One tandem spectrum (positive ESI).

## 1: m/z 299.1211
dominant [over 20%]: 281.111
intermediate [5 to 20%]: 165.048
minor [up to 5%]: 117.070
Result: Best formula C17H18N2OS as [M+H]+; not identified further. RT = 518 s.
Peak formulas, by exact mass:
  117.070 = C9H9+ (C8H10N2OS lost)
  165.048 = C8H9N2S+ (C9H10O lost)
  281.111 = C17H17N2S+ (H2O lost)

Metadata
Organism listed for the study: Bathymodiolus antarcticus|1684310
MS platform: Q Exactive
Preparation in this study: Gill filament tissue extracts analysed by UPLC-MS/MS on a Q Exactive.
Material: gill filament
Title: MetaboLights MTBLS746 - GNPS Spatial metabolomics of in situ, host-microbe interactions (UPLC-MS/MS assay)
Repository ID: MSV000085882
